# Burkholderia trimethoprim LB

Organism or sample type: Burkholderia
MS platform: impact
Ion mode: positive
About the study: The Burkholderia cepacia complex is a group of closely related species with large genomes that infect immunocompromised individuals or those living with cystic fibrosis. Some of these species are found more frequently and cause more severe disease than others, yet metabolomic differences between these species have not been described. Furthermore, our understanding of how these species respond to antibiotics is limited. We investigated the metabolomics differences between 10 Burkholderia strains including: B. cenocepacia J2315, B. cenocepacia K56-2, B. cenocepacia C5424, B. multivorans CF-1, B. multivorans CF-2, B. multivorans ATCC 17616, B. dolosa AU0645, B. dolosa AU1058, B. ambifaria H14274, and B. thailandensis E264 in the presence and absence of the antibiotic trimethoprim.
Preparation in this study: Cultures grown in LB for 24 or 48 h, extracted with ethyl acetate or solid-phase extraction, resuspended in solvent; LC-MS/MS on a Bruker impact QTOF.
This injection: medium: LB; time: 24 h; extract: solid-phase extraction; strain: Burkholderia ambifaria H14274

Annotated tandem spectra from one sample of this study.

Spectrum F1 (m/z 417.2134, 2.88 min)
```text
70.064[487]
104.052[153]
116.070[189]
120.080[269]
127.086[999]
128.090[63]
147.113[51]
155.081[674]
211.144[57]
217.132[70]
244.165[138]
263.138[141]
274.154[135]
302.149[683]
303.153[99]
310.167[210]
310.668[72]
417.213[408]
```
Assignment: C21H29N4O5+; most likely C21H28N4O5 as [M+H]+. No structure assigned. Likely class: Polypeptides. (p = 0.99).
Peak assignments: 70.064 = C4H8N+; 116.070 = C5H10NO2+; 120.080 = C8H10N+; 127.086 = C6H11N2O+; 147.113 = C6H15N2O2+; 155.081 = C7H11N2O2+; 211.144 = C11H19N2O2+; 217.132 = C13H17N2O+; 244.165 = C11H22N3O3+ (loss of C10H7NO2); 263.138 = C14H19N2O3+ (loss of C7H10N2O2); 274.154 = C15H20N3O2+ (loss of C6H9NO3); 302.149 = C16H20N3O3+ (loss of C5H9NO2); 310.167 = C19H22N2O2+•; 417.213 = C21H29N4O5+ (precursor)
Structure candidates for C21H28N4O5 [M+H]+, most likely first: NCC(=O)N1CCCC1C(=O)NC(Cc1ccccc1)C(=O)N1CCCC1C(=O)O (in silico) (0.17); other (0.83)

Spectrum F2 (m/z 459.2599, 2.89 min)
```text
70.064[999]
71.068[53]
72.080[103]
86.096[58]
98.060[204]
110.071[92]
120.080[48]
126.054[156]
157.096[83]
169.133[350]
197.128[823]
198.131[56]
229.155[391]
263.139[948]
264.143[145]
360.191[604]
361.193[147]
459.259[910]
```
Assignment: C24H35N4O5+; most likely C24H34N4O5 as [M+H]+. No structure assigned. Likely class: Polypeptides. (p = 0.99).
Peak assignments: 70.064 = C4H8N+; 72.080 = C4H10N+; 86.096 = C5H12N+; 98.060 = C5H8NO+; 110.071 = C5H8N3+; 120.080 = C8H10N+; 126.054 = C6H8NO2+; 157.096 = C7H13N2O2+; 169.133 = C9H17N2O+; 197.128 = C10H17N2O2+; 229.155 = C11H21N2O3+; 263.139 = C14H19N2O3+ (loss of C10H16N2O2); 360.191 = C19H26N3O4+ (loss of C5H9NO); 459.259 = C24H35N4O5+ (precursor)
Structure candidates for C24H34N4O5 [M+H]+, most likely first: CC(C)C(N)C(=O)N1CCCC1C(=O)N1CCCC1C(=O)NC(Cc1ccccc1)C(=O)O (in silico) (0.22); other (0.78)

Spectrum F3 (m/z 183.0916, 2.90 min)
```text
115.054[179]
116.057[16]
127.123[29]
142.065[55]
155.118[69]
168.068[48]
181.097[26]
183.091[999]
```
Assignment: Ion formula C12H11N2+; adduct and structure open. Likely class: Harmala alkaloids. (p = 1.00).
Peak assignments: 115.054 = C9H7+ (loss of C3H4N2); 142.065 = C10H8N+ (loss of C2H3N); 168.068 = C11H8N2+•; 183.091 = C12H11N2+ (precursor)

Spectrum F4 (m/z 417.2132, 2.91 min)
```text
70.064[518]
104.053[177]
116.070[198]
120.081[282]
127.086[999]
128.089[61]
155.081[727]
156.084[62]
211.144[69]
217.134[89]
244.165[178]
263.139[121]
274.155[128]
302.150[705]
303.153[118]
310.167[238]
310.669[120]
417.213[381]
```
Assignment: C21H29N4O5+; most likely C21H28N4O5 as [M+H]+. No structure assigned. Likely class: Polypeptides. (p = 0.99).
Peak assignments: 70.064 = C4H8N+; 116.070 = C5H10NO2+; 120.081 = C8H10N+; 127.086 = C6H11N2O+; 155.081 = C7H11N2O2+; 211.144 = C11H19N2O2+; 217.134 = C13H17N2O+; 244.165 = C11H22N3O3+ (loss of C10H7NO2); 263.139 = C14H19N2O3+ (loss of C7H10N2O2); 274.155 = C15H20N3O2+ (loss of C6H9NO3); 302.150 = C16H20N3O3+ (loss of C5H9NO2); 310.167 = C19H22N2O2+•; 417.213 = C21H29N4O5+ (precursor)
Structure candidates for C21H28N4O5 [M+H]+, most likely first: NCC(=O)N1CCCC1C(=O)NC(Cc1ccccc1)C(=O)N1CCCC1C(=O)O (in silico) (0.17); other (0.83)

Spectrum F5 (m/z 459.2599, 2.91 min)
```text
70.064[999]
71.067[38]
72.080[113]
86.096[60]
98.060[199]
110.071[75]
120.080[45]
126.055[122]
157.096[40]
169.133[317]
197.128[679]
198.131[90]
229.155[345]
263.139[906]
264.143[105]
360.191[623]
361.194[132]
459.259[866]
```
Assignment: C24H35N4O5+; most likely C24H34N4O5 as [M+H]+. No structure assigned. (p = 0.99).
Peak assignments: 70.064 = C4H8N+; 72.080 = C4H10N+; 86.096 = C5H12N+; 98.060 = C5H8NO+; 110.071 = C5H8N3+; 120.080 = C8H10N+; 126.055 = C6H8NO2+; 157.096 = C7H13N2O2+; 169.133 = C9H17N2O+; 197.128 = C10H17N2O2+; 229.155 = C11H21N2O3+; 263.139 = C14H19N2O3+ (loss of C10H16N2O2); 360.191 = C19H26N3O4+ (loss of C5H9NO); 459.259 = C24H35N4O5+ (precursor)
Structure candidates for C24H34N4O5 [M+H]+, most likely first: CC(C)C(N)C(=O)N1CCCC1C(=O)N1CCCC1C(=O)NC(Cc1ccccc1)C(=O)O (in silico) (0.22); other (0.78)
